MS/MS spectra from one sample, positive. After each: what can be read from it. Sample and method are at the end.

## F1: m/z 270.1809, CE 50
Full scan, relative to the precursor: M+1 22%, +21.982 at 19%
strong (>30%): 84.081 [C5H10N+] 86.096 [C5H12N+] 112.076 [C6H10NO+] 183.149 [C10H19N2O+ loss of C3H5NO2] 225.160 [C12H21N2O2+ loss of CH3NO]
medium (5-30%): 127.086 [C6H11N2O+]
ID: Tentative composition C13H24N3O3+. Estimated probability 0.55. Retention 19.1 min.

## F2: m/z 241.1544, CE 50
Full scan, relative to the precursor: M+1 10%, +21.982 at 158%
strong (>30%): 70.065 [C4H8N+] 72.081 [C4H10N+] 82.065 [C5H8N+] 86.096 [C5H12N+]
medium (5-30%): 98.047 195.149 [C11H19N2O+ loss of CH2O2] 217.136
ID: Composition C12H21N2O3+; not identified further. Class: Carboxylic acids and derivatives. Estimated probability 1.00. Retention 19.1 min.

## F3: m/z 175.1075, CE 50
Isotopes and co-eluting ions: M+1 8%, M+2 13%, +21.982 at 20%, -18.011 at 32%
strong (>30%): 60.055 62.013 70.065 [C4H8N+] 84.081 [C5H10N+ loss of C2H5NO3] 112.076 [C6H10NO+ loss of CH5NO2]
ID: Ion C7H15N2O3+, likely [M+H]+ of C7H14N2O3; structure open. Class: Carboxylic acids and derivatives. Estimated probability 0.92. Retention 19.1 min.
Structure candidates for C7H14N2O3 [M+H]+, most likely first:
- 0.42 N-epsilon-Formyl-L-lysine, NC(CCCCNC=O)C(=O)O
- 0.03 CC(CCNC=O)C(N)C(=O)O (in silico)
- 0.55 not listed

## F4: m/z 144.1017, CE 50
strong (>30%): 70.065 [C4H8N+ loss of C3H6O2] 98.060 [C5H8NO+ loss of C2H6O] 98.096 [C6H12N+ loss of CH2O2]
medium (5-30%): 45.988 50.981 55.054 [C4H7+ loss of C3H7NO2] 144.102 [precursor]
ID: Composition C7H14NO2+; not identified further. Estimated probability 1.00. Retention 19.1 min.

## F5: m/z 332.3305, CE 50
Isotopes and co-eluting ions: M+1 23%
strong (>30%): 58.065 [C3H8N+] 91.054 [C7H7+] 332.331 [precursor]
medium (5-30%): 240.269 [C16H34N+ loss of C7H8]
ID: [M]+ of C23H42N: Benzyl-dimethyl-tetradecylammonium, CCCCCCCCCCCCCC[N+](C)(C)Cc1ccccc1, or an isomer much like it. Class: Benzene and substituted derivatives. Estimated probability 0.97. Retention 19.1 min.
Structure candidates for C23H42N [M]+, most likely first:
- 0.97 Benzyl-dimethyl-tetradecylammonium, CCCCCCCCCCCCCC[N+](C)(C)Cc1ccccc1
- 0.03 not listed

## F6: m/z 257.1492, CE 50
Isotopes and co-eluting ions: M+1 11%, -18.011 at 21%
strong (>30%): 70.065 [C4H8N+] 98.060 [C5H8NO+] 98.096 [C6H12N+]
medium (5-30%): 67.030 [C3H3N2+] 126.055 [C6H8NO2+] 168.804
ID: Ion C12H21N2O4+, likely [M+H]+ of C12H20N2O4; structure open. Class: Carboxylic acids and derivatives. Estimated probability 0.75. Retention 19.1 min.
Structure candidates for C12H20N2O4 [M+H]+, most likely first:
- 0.10 CCC(C)C(NC(=O)CN1CCCC1=O)C(=O)O
- 0.06 CC(C)CC(NC(=O)C1CCCN1C=O)C(=O)O (in silico)
- 0.05 CCC(C)C(NC(=O)C1CCCN1C=O)C(=O)O (in silico)
- 0.03 CC(C)CC(NC(=O)CN1CCCC1=O)C(=O)O
- 0.76 not listed

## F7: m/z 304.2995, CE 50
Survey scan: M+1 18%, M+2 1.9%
strong (>30%): 58.065 [C3H8N+] 91.054 [C7H7+] 304.300 [precursor]
medium (5-30%): 212.237 [C14H30N+ loss of C7H8]
ID: Composition C21H38N+; not identified further. Class: Benzene and substituted derivatives. Estimated probability 1.00. Retention 19.1 min.

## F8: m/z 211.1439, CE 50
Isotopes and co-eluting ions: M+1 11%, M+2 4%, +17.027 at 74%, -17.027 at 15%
strong (>30%): 70.065 [C4H8N+] 98.060 [C5H8NO+]
medium (5-30%): 72.081 [C4H10N+] 86.096 [C5H12N+] 126.055 [C6H8NO2+ loss of C5H11N] 137.108 [C8H13N2+ loss of C3H6O2] 175.908 211.145 [precursor]
ID: Composition C11H19N2O2+; not identified further. Class: Carboxylic acids and derivatives. Estimated probability 1.00. Retention 19.1 min.

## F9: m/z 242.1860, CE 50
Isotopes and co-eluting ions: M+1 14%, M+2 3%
strong (>30%): 84.080 [C5H10N+] 86.097 [C5H12N+] 113.107 [C6H13N2+] 141.102 [C7H13N2O+] 197.165 [C11H21N2O+ loss of CH3NO] 225.160 [C12H21N2O2+ loss of NH3]
medium (5-30%): 70.065 [C4H8N+] 85.040 [C3H5N2O+] 96.081 [C6H10N+] 112.076 [C6H10NO+] 129.102 [C6H13N2O+] 242.186 [precursor]
ID: Composition C12H24N3O2+; not identified further. Estimated probability 0.96. Retention 19.2 min.

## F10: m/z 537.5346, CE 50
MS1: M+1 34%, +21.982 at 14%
strong (>30%): 282.278 [C18H36NO+]
medium (5-30%): 220.816 236.904 281.295 [C18H37N2+] 282.313 299.308
ID: Ion C34H69N2O2+, likely [M+H]+ of C34H68N2O2; structure open. Class: Fatty Acyls. Estimated probability 0.97. Retention 19.2 min.
Structure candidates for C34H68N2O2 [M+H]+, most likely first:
- 0.55 N-[2-(hexadecanoylamino)ethyl]hexadecanamide, CCCCCCCCCCCCCCCC(=O)NCCNC(=O)CCCCCCCCCCCCCCC
- 0.04 2-hexyl-N-[2-(2-hexyldecanoylamino)ethyl]decanamide, CCCCCCCCC(CCCCCC)C(=O)NCCNC(=O)C(CCCCCC)CCCCCCCC
- 0.41 not listed

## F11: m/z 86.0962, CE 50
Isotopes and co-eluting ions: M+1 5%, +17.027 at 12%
strong (>30%): 86.096 [precursor]
medium (5-30%): 41.038 [C3H5+ loss of C2H7N] 43.054 [C3H7+ loss of C2H5N] 44.049 [C2H6N+ loss of C3H6] 69.070 [C5H9+ loss of NH3]
weak (<5%): 42.034 [C2H4N+ loss of C3H8] 57.057
ID: Composition C5H12N+; not identified further. May be an in-source fragment. Estimated probability 1.00. Retention 19.2 min.

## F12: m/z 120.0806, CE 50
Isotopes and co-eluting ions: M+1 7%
strong (>30%): 103.054 [C8H7+ loss of NH3] 120.081 [precursor]
medium (5-30%): 56.049 [C3H6N+ loss of C5H4] 74.060 91.054 [C7H7+ loss of CH3N] 93.070 [C7H9+ loss of HCN]
weak (<5%): 42.034 77.039 [C6H5+ loss of C2H5N] 95.049 105.045
ID: Composition C8H10N+; not identified further. May be an in-source fragment. Estimated probability 1.00. Retention 19.2 min.

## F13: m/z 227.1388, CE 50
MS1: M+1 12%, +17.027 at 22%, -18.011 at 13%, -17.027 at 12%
strong (>30%): 58.065 [C3H8N+] 70.065 [C4H8N+] 86.097 [C5H12N+] 181.134 [C10H17N2O+ loss of CH2O2] 210.132
ID: Ion C11H19N2O3+, likely [M+H]+ of C11H18N2O3; structure open. Estimated probability 0.75. Retention 19.2 min.

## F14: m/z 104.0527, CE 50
strong (>30%): 56.049 [C3H6N+ loss of CH4S] 61.011 [C2H5S+ loss of C2H5N]
medium (5-30%): 57.033 58.065 [C3H8N+ loss of CH2S] 74.060
weak (<5%): 87.044
ID: Ion C4H10NS+, likely [M+H]+ of C4H9NS; structure open. Estimated probability 0.94. Retention 19.2 min.
Structure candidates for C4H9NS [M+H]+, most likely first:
- 0.17 CSCCC=N (in silico)
- 0.10 1-(methylsulfanylmethyl)aziridine, CSCN1CC1
- 0.05 N-(methylsulfanylmethyl)ethenamine, C=CNCSC
- 0.68 not listed

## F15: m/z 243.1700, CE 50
strong (>30%): 70.065 [C4H8N+] 84.044 [C4H6NO+] 84.081 [C5H10N+] 98.060 [C5H8NO+] 98.096 [C6H12N+]
medium (5-30%): 54.000 61.018 86.096 [C5H12N+] 114.057 197.127 218.078 226.164
ID: Composition C12H23N2O3+; not identified further. Estimated probability 0.96. Retention 19.2 min.

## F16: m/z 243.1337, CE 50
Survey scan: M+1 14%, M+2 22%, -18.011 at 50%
strong (>30%): 70.065 [C4H8N+] 84.044 [C4H6NO+] 84.080 [C5H10N+] 86.097 [C5H12N+] 98.060 [C5H8NO+] 98.096 [C6H12N+]
medium (5-30%): 64.882 71.070 85.122 107.055 108.085 121.154 226.164
ID: Composition C11H19N2O4+; not identified further. Estimated probability 0.99. Retention 19.2 min.

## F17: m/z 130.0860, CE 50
strong (>30%): 84.044 [C4H6NO+ loss of C2H6O] 84.081 [C5H10N+ loss of CH2O2]
medium (5-30%): 56.049 [C3H6N+ loss of C3H6O2] 130.086 [precursor]
weak (<5%): 70.065
ID: Composition C6H12NO2+; not identified further. Class: Carboxylic acids and derivatives. May be an in-source fragment. Estimated probability 1.00. Retention 19.2 min.

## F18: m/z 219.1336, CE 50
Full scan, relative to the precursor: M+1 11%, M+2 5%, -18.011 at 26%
strong (>30%): 49.035 58.929 60.044 [C2H6NO+] 67.891 68.938 74.060 [C3H8NO+] 86.097 [C5H12N+] 120.080 [C8H10N+ loss of CH9NO4] 152.909
ID: Ion C9H19N2O4+, likely [M+H]+ of C9H18N2O4; structure open. Estimated probability 0.92. Retention 19.2 min.

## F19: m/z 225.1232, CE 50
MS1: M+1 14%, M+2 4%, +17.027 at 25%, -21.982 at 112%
strong (>30%): 84.044 [C4H6NO+] 86.059 [C4H8NO+] 86.096 [C5H12N+] 98.060 [C5H8NO+] 111.055 [C5H7N2O+] 197.130
ID: Composition C11H17N2O3+; not identified further. Estimated probability 1.00. Retention 19.2 min.

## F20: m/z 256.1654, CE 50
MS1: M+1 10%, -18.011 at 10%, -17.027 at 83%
strong (>30%): 63.912 72.081 [C4H10N+] 84.081 [C5H10N+] 112.076 [C6H10NO+] 183.149 [C10H19N2O+ loss of C2H3NO2] 183.941 211.144 [C11H19N2O2+ loss of CH3NO]
ID: Composition C12H22N3O3+; not identified further. Class: Carboxylic acids and derivatives. Estimated probability 0.99. Retention 19.2 min.

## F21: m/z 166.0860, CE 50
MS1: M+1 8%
strong (>30%): 120.081 [C8H10N+ loss of CH2O2]
medium (5-30%): 103.054 [C8H7+ loss of CH5NO2]
weak (<5%): 93.070 [C7H9+ loss of C2H3NO2]
ID: [M+H]+ of Phenylalanine (C9H11NO2); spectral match. NC(Cc1ccccc1)C(=O)O. Compound class: Organic acids and derivatives / Carboxylic acids and derivatives. Retention 19.2 min.

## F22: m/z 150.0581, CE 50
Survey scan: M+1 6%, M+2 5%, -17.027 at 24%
strong (>30%): 56.049 [C3H6N+ loss of C2H6O2S] 61.011 [C2H5S+ loss of C3H7NO2] 104.053 [C4H10NS+ loss of CH2O2]
medium (5-30%): 74.024 [C2H4NO2+ loss of C3H8S] 87.026 [C4H7S+ loss of CH5NO2] 102.055 [C4H8NO2+ loss of CH4S] 133.032 [C5H9O2S+ loss of NH3] 146.916
weak (<5%): 84.993 103.087 132.159
ID: Neutral formula C5H11NO2S ([M+H]+); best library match Methionine, SMILES C(CSC)C(N)C(=O)O. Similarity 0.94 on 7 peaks. Retention 19.2 min.

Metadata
Sample origin: Escherichia coli
Mass spectrometer: Thermo Orbitrap Exploris 240
Material: culture supernatant
Strain: clinical isolate
Time: 4 h
Treatment: untreated growth control
Title: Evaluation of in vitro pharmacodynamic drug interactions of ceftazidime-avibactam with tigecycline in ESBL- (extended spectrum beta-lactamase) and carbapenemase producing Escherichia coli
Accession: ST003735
